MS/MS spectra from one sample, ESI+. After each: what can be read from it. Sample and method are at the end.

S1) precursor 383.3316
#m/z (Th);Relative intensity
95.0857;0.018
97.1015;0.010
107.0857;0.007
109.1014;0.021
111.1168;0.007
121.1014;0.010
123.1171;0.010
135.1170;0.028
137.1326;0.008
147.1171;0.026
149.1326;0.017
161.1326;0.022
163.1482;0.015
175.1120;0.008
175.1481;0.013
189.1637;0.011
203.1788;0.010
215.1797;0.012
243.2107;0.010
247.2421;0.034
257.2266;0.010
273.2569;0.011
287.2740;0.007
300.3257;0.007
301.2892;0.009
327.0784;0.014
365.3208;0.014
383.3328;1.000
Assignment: Fragments: 247.2421 C18H31+, 147.1171 C11H15+, 135.1170 C10H15+. Ion formula probably C27H43O+. Confidence 0.82. RT 41.5 min.

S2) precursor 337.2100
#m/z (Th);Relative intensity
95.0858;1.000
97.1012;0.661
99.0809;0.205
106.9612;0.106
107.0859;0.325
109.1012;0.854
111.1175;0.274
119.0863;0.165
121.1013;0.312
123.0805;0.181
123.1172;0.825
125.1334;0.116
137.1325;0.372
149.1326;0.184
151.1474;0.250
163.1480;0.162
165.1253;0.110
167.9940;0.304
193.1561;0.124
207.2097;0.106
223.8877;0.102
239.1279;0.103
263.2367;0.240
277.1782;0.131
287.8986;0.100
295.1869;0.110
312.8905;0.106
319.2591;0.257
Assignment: Fragments: 109.1012 C8H13+, 95.0858 C7H11+. The ion is C18H29N2O4+. Confidence 0.95. RT 41.1 min.

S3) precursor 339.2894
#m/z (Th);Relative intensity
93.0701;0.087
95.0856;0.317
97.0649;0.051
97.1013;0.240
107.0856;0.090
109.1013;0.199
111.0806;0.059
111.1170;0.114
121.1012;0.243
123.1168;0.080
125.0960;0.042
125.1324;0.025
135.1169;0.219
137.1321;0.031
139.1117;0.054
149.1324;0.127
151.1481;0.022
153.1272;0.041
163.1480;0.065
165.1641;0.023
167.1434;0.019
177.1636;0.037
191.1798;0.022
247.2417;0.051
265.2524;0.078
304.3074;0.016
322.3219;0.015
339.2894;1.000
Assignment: Main product ions: 121.1012 C9H13+, 95.0856 C7H11+. The ion is C21H39O3+. Confidence 1.00. RT 41.9 min.

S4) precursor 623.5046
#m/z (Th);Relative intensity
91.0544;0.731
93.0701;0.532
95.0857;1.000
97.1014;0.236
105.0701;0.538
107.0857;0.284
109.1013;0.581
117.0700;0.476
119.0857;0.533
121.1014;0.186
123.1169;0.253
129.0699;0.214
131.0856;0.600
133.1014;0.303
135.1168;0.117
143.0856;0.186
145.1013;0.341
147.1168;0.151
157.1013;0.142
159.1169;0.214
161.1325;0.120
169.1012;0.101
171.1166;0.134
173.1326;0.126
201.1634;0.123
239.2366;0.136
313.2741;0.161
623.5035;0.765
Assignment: Fragments: 95.0857 C7H11+, 91.0544 C7H7+. The ion is C41H67O4+. Likely class: Glycerolipids. Confidence 0.98. RT 41.6 min.

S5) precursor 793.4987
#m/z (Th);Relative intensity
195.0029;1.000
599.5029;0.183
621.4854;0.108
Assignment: Likely formula C42H75O10P ([M+Na]+, ion C42H75NaO10P+). Likely class: Glycerophospholipids. Confidence 0.96. RT 41.1 min.

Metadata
Source: Mus musculus; MERS coronavirus
Acquired on: LTQ Orbitrap Velos
Time: day 7
Strain: C57BL/6J-hDPP4
Material: lung
Dose: 5x10^6 pfu
Method: lipidomics LC-MS/MS positive mode, LTQ Orbitrap Velos, HSS T3
Treatment: icMERS-CoV MA1 infection, 5x10^6 pfu
Project: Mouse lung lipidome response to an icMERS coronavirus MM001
